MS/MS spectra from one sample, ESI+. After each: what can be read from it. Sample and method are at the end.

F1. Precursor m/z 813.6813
INTENSE: 184.0735 [C5H15NO4P+]
MODERATE: 86.0970 [C5H12N+]	125.0000 [C2H6O4P+]
FAINT: 60.0815 [C3H10N+]	71.0736	98.9846	104.1074	185.0771
-> [M+H]+ of SM 42:2;O2, C47H93N2O6P (rule-based lipid annotation). Retention time: 3.4 min.

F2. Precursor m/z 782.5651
INTENSE: 86.0970 [C5H12N+]	184.0736
MODERATE: 125.0001	146.9819 [C2H5NaO4P+]	599.5010 [C37H68NaO4+]	782.5644 [C42H82NNaO8P+ (precursor)]
FAINT: 57.0707 [C4H9+]	60.0816 [C3H10N+]	67.0550 [C5H7+]	71.0737	71.0862 [C5H11+]	81.0705 [C6H9+]	95.0861 [C7H11+]	723.4886
-> Composition C42H82NNaO8P+; not identified further. Likely class: Glycerophospholipids. Estimated probability 0.95. Retention time: 3.4 min.

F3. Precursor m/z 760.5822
INTENSE: 184.0735 [C5H15NO4P+]
MODERATE: 86.0970 [C5H12N+]	125.0000 [C2H6O4P+]
FAINT: 60.0815 [C3H10N+]	71.0736	98.9846	104.1074	760.5845 [C42H83NO8P+ (precursor)]
-> Lipid: PC 34:1 (C42H82NO8P, [M+H]+). Only the total of carbons and double bonds is known. Retention time: 3.1 min.

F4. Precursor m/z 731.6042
INTENSE: 184.0735 [C5H15NO4P+]
MODERATE: 86.0970 [C5H12N+]	125.0000 [C2H6O4P+]
FAINT: 60.0815 [C3H10N+]	71.0736	98.9846	104.1074
-> [M+H]+ of SM 36:1;O2, C41H83N2O6P (rule-based lipid annotation). Retention time: 3.2 min.

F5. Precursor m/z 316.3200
INTENSE: 316.3208 [C19H42NO2+ (precursor)]
MODERATE: 70.0658	88.0762	106.0867
FAINT: 57.0707 [C4H9+]	71.0863 [C5H11+]	85.1018 [C6H13+]	95.0860 [C7H11+]	98.0968	102.0918	116.1072	134.1183	298.2745	298.3106 [C19H40NO+ loss of H2O]
-> Composition C19H42NO2+; not identified further. Estimated probability 1.00. Retention time: 3.0 min.

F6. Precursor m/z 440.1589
INTENSE: 107.0496 [C7H7O+]	318.1238 [C19H16N3O2+]	412.1654 [C25H22N3O3+ loss of CO]	440.1608 [C26H22N3O4+ (precursor)]
MODERATE: 91.0547 [C7H7+]	122.0604 [C7H8NO+]	130.0654 [C9H8N+]	134.0606 [C8H8NO+]	160.0752	199.0874 [C12H11N2O+]	212.0824 [C12H10N3O+]	293.1291 [C18H17N2O2+]	321.1235 [C19H17N2O3+]	346.1195 [C20H16N3O3+ loss of C6H6O]
-> Ion C26H22N3O4+, likely [M+H]+ of C26H21N3O4; structure open. Estimated probability 0.92. Retention time: 2.5 min.
Ranked candidates for C26H21N3O4 [M+H]+: Yellow compound, O=C1C(Cc2ccc(O)cc2)=NC2=C(Cc3ccccc3)N=C(c3ccc(O)cc3)C(O)N12 0.49 | none of these 0.51

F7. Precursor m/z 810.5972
INTENSE: 86.0970 [C5H12N+]	184.0736 [C5H15NO4P+]
MODERATE: 125.0001 [C2H6O4P+]
FAINT: 57.0707	60.0816 [C3H10N+]	71.0737	81.0706	95.0860	98.9847	104.1075	146.9819	627.5316	751.5210	810.5981 [C46H85NO8P+ (precursor)]
-> Ion C46H85NO8P+, likely [M+H]+ of C46H84NO8P; structure open. Likely class: Glycerophospholipids. Estimated probability 0.94. Retention time: 3.4 min.

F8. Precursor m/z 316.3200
INTENSE: 316.3208 [C19H42NO2+ (precursor)]
MODERATE: 88.0763	106.0867
FAINT: 57.0707 [C4H9+]	58.0657	70.0658	71.0862 [C5H11+]	85.1019 [C6H13+]	102.0919	218.0816	298.3097
-> Composition C19H42NO2+; not identified further. Estimated probability 1.00. Retention time: 3.2 min.

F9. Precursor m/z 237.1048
INTENSE: 237.1058 [C12H17N2OS+ (precursor)]
MODERATE: 90.0377 [C3H8NS+]	146.0603 [C9H8NO+ loss of C3H9NS]
FAINT: 55.9352	69.0706 [C5H9+]	81.0703 [C6H9+]	88.0220 [C3H6NS+]	147.0917 [C9H11N2+ loss of C3H6OS]	163.0869 [C9H11N2O+ loss of C3H6S]	175.0867 [C10H11N2O+ loss of C2H6S]	181.0805 [C9H13N2S+ loss of C3H4O]	213.9224	213.9413	219.0954 [C12H15N2S+ loss of H2O]
-> Tentative composition C12H17N2OS+. Estimated probability 0.52. Retention time: 2.2 min.
Ranked candidates for C12H16N2OS [M+H]+: 4-(5,6-dihydro-4H-1,3-thiazin-2-ylamino)-3,5-dimethylphenol, Cc1cc(O)cc(C)c1NC1=NCCCS1 0.39 | 3-(5,6-dihydro-4H-1,3-thiazin-2-ylamino)-2,4-dimethylphenol, Cc1ccc(O)c(C)c1NC1=NCCCS1 0.04 | none of these 0.57

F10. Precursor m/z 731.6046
INTENSE: 184.0736 [C5H15NO4P+]
MODERATE: 86.0970 [C5H12N+]	125.0001 [C2H6O4P+]
FAINT: 60.0816 [C3H10N+]	71.0736	98.9846	104.1075	339.2893	340.2928
-> SM 36:1;O2, C41H83N2O6P, [M+H]+; sphingomyelin by its class-specific fragments. Retention time: 3.5 min.

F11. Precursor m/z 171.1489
INTENSE: 72.0451 [C3H6NO+ loss of C6H13N]	89.0715 [C3H9N2O+ loss of C6H10]	171.1494 [C9H19N2O+ (precursor)]
MODERATE: 55.0551 [C4H7+]	72.0815 [C4H10N+ loss of C5H9NO]	83.0861 [C6H11+ loss of C3H8N2O]
FAINT: 69.0706 [C5H9+]	71.0499 [C4H7O+]	88.9533	93.0705 [C7H9+ loss of C2H10N2O]	97.0654 [C6H9O+ loss of C3H10N2]	107.0859 [C8H11+ loss of CH8N2O]	111.0809 [C7H11O+ loss of C2H8N2]	135.1171
-> Ion C9H19N2O+, likely [M+H]+ of C9H18N2O; structure open. Estimated probability 0.90. Retention time: 2.5 min.
Ranked candidates for C9H18N2O [M+H]+: 3-Cyclohexyl-1,1-dimethylurea, CN(C)C(=O)NC1CCCCC1 0.40 | none of these 0.60

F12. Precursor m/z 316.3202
INTENSE: 316.3209 [C19H42NO2+ (precursor)]
MODERATE: 57.0707 [C4H9+]	70.0658	88.0763	106.0868
FAINT: 71.0862 [C5H11+]	82.9236	85.1017 [C6H13+]	102.0915	298.3090
-> Composition C19H42NO2+; not identified further. Estimated probability 1.00. Retention time: 3.6 min.

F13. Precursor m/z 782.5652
INTENSE: 86.0970 [C5H12N+]	184.0736
MODERATE: 125.0001	146.9819 [C2H5NaO4P+]
FAINT: 57.0707 [C4H9+]	60.0816 [C3H10N+]	67.0550 [C5H7+]	69.0707	71.0736	81.0704 [C6H9+]	95.0861 [C7H11+]	599.4984	723.4866	782.5616 [C42H82NNaO8P+ (precursor)]
-> Composition C42H82NNaO8P+; not identified further. Likely class: Glycerophospholipids. Estimated probability 0.95. Retention time: 3.6 min.

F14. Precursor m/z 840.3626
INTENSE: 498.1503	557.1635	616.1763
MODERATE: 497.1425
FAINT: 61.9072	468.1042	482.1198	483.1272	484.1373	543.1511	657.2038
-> No confident match or formula. Retention time: 2.8 min.

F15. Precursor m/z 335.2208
INTENSE: 55.0550 [C4H7+]	83.0497 [C5H7O+]	101.0602 [C5H9O2+]	111.0444 [C6H7O2+]	129.0548 [C6H9O3+]
MODERATE: 79.0549 [C6H7+]	81.0341	91.0547 [C7H7+]	93.0704 [C7H9+]	121.0651 [C8H9O+]	147.0652 [C6H11O4+]	147.0804 [C10H11O+]	181.0861 [C10H13O3+]	317.2109 [C20H29O3+ loss of H2O]
-> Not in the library, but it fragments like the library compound (CCC=CCC(O)C=CC1C(O)CC2OC(=CCCCC(=O)O)CC21) offset by -15.9949 = -O. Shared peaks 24, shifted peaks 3. So [M+H]+ of C20H30O4. Reads as one oxygen fewer (a deoxy form). The scaffold is a hypothesis. Retention time: 2.5 min.

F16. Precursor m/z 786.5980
INTENSE: 184.0735 [C5H15NO4P+]
MODERATE: 86.0970 [C5H12N+]	125.0001 [C2H6O4P+]
FAINT: 60.0816 [C3H10N+]	71.0737	98.9846	104.1075	786.6009 [C44H85NO8P+ (precursor)]
-> Lipid: PC 36:2 (C44H84NO8P, [M+H]+). Retention time: 3.1 min.

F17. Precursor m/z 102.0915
INTENSE: 102.0918 [C5H12NO+ (precursor)]
MODERATE: 74.0607 [C3H8NO+ loss of C2H4]
FAINT: 56.0503 [C3H6N+ loss of C2H6O]	57.0707 [C4H9+ loss of CH3NO]	58.0659 [C3H8N+ loss of C2H4O]	60.0452 [C2H6NO+ loss of C3H6]	61.0292	72.0814	74.0971 [C4H12N+ loss of CO]	84.0449	84.0815 [C5H10N+ loss of H2O]	85.0290	85.0653 [C5H9O+ loss of NH3]	87.0682
-> Composition C5H12NO+; not identified further. Likely class: Carboxylic acids and derivatives. Possibly formed in the source. Estimated probability 1.00. Retention time: 3.3 min.

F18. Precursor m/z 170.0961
INTENSE: 170.0966 [C12H12N+ (precursor)]
MODERATE: 92.0500 [C6H6N+ loss of C6H6]	93.0578 [C6H7N+•]
FAINT: 65.0393	98.0717	124.0868	133.0763	152.0621	153.0703 [C12H9+ loss of NH3]
-> Composition C12H12N+; not identified further. Likely class: Benzene and substituted derivatives. Estimated probability 1.00. Retention time: 3.5 min.

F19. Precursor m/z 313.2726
INTENSE: 57.0707 [C4H9+]	313.2737 [C19H37O3+ (precursor)]
MODERATE: 71.0862 [C5H11+]	91.0548 [C7H7+]	95.0861 [C7H11+]
FAINT: 55.0550 [C4H7+]	57.0343 [C3H5O+]	67.0549 [C5H7+]	69.0706 [C5H9+]	81.0706 [C6H9+]	83.0861 [C6H11+]	85.1017 [C6H13+]	97.1016 [C7H13+]	109.1017 [C8H13+]
-> Composition C19H37O3+; not identified further. Likely class: Glycerolipids. Estimated probability 1.00. Retention time: 3.5 min.

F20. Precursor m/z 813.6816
INTENSE: 184.0736 [C5H15NO4P+]
MODERATE: 86.0970 [C5H12N+]	125.0001 [C2H6O4P+]
FAINT: 57.0707	60.0816 [C3H10N+]	67.0550	71.0737	81.0705	91.0549	98.9847	104.1075	185.0769	628.5385
-> Fragments are those of a sphingomyelin. Mass fits SM 42:2;O2, C47H93N2O6P, as [M+H]+. Retention time: 3.0 min.

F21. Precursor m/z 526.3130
INTENSE: 88.0398 [C3H6NO2+]	98.9846 [H4O4P+]	106.0503 [C3H8NO3+]	341.3048 [C21H41O3+]
MODERATE: 57.0707 [C4H9+]	60.0451 [C2H6NO+]	71.0862 [C5H11+]	85.1017 [C6H13+]	95.0860 [C7H11+]	155.0104 [C3H8O5P+]	421.2715 [C21H42O6P+]
FAINT: 81.0705 [C6H9+]	173.0210 [C3H10O6P+]	354.3002 [C21H40NO3+]
-> Lipid LPS 18:0 (C24H48NO9P, [M+H]+); chains and positions are not fixed. Estimated probability 0.95. Retention time: 3.3 min.

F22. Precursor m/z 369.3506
INTENSE: 81.0705 [C6H9+]	95.0861 [C7H11+]	109.1016 [C8H13+]	147.1169 [C11H15+]	161.1326 [C12H17+]	369.3519 [C27H45+ (precursor)]
MODERATE: 67.0549 [C5H7+]	69.0706 [C5H9+]	105.0704 [C8H9+]	107.0859 [C8H11+]	119.0860 [C9H11+]	133.1015 [C10H13+]	135.1171 [C10H15+]	175.1480 [C13H19+]
-> Composition C27H45+; not identified further. Likely class: Steroids and steroid derivatives. Estimated probability 1.00. Retention time: 3.6 min.

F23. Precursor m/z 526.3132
INTENSE: 88.0399 [C3H6NO2+]	98.9847 [H4O4P+]	106.0503 [C3H8NO3+]	341.3050 [C21H41O3+]
MODERATE: 57.0707 [C4H9+]	60.0452 [C2H6NO+]	71.0862 [C5H11+]	85.1018 [C6H13+]	95.0861 [C7H11+]	155.0105 [C3H8O5P+]	354.3004 [C21H40NO3+]	421.2712 [C21H42O6P+]
FAINT: 81.0705 [C6H9+]	109.1016 [C8H13+]
-> Lipid LPS 18:0 (C24H48NO9P, [M+H]+); chains and positions are not fixed. Estimated probability 0.95. Retention time: 3.1 min.

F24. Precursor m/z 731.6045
INTENSE: 184.0735 [C5H15NO4P+]
MODERATE: 86.0970 [C5H12N+]	125.0000 [C2H6O4P+]
FAINT: 60.0815 [C3H10N+]	71.0736	98.9846	104.1075
-> sphingomyelin; SM 36:1;O2; C41H83N2O6P; [M+H]+. Only the total of carbons and double bonds is known. Retention time: 3.3 min.

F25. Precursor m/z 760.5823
INTENSE: 86.0970 [C5H12N+]	184.0736 [C5H15NO4P+]
MODERATE: 125.0001 [C2H6O4P+]
FAINT: 60.0816 [C3H10N+]	71.0736	98.9847	104.1074	185.0771	760.5809 [C42H83NO8P+ (precursor)]
-> Level 3: PC 34:1 | C42H82NO8P | [M+H]+. Only the total of carbons and double bonds is known. Retention time: 3.5 min.

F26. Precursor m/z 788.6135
INTENSE: 86.0970 [C5H12N+]	184.0735 [C5H15NO4P+]
MODERATE: 125.0001 [C2H6O4P+]
FAINT: 60.0816 [C3H10N+]	71.0736	87.1003	98.9846	104.1075	185.0771	603.5337	788.6160 [C44H87NO8P+ (precursor)]
-> Fragments are those of a phosphatidylcholine. Mass fits PC 36:1, C44H86NO8P, as [M+H]+. Retention time: 3.4 min.

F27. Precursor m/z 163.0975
INTENSE: 54.0347 [C3H4N+]	81.0454 [C4H5N2+ loss of C4H6N2]	82.0532	122.0716 [C6H8N3+ loss of C2H3N]	123.0795 [C6H9N3+•]	163.0981 [C8H11N4+ (precursor)]
MODERATE: 95.0609 [C5H7N2+ loss of C3H4N2]	136.0871 [C7H10N3+ loss of HCN]	140.0822
FAINT: 93.0706	105.0342	107.0859	121.0765 [C7H9N2+ loss of CH2N2]	121.1017
-> Composition C8H11N4+; not identified further. Estimated probability 1.00. Retention time: 3.5 min.

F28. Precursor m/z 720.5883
INTENSE: 184.0736 [C5H15NO4P+]
MODERATE: 86.0970 [C5H12N+]	125.0001 [C2H6O4P+]
FAINT: 60.0816 [C3H10N+]	71.0737	98.9846	104.1075	185.0768	720.5892 [C40H83NO7P+ (precursor)]
-> Lipid: PC O-32:0 (C40H82NO7P, [M+H]+). Retention time: 3.5 min.

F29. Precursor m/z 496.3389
INTENSE: 86.0970 [C5H12N+]	104.1074 [C5H14NO+]	184.0735 [C5H15NO4P+]	496.3400 [C24H51NO7P+ (precursor)]
MODERATE: 60.0816 [C3H10N+]	125.0001 [C2H6O4P+]
FAINT: 57.0707	58.0660	71.0736	71.0862	98.9845	258.1102	313.2754	478.3285
-> [M+H]+ of LPC 16:0, C24H50NO7P (rule-based lipid annotation). Retention time: 3.1 min.

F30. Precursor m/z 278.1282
INTENSE: 200.0821 [C11H10N3O+ loss of C6H6]	278.1287 [C17H16N3O+ (precursor)]
MODERATE: 173.0712 [C10H9N2O+]
FAINT: 91.0548	107.0497	115.0547	132.0446 [C8H6NO+]	133.0526	134.0600	146.0601 [C9H8NO+]	160.0630	183.0554	236.1728	261.1024 [C17H13N2O+ loss of NH3]
-> Formula C17H15N3O, ion [M+H]+. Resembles Coelenteramine (n1c(-c2ccc(O)cc2)cnc(N)c1Cc1ccccc1) but not peak for peak; possibly an isomer. Compound class: Phenols. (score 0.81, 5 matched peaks). Retention time: 2.8 min.

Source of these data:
Species: Mus musculus
Instrument: Q Exactive Plus
Material: lung tissue
Extract: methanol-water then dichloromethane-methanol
Latitude and longitude as deposited: 35.19 N, 97.44 W
Health: healthy
Method: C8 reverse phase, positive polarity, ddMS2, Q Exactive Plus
Treatment: uninfected control
Dataset: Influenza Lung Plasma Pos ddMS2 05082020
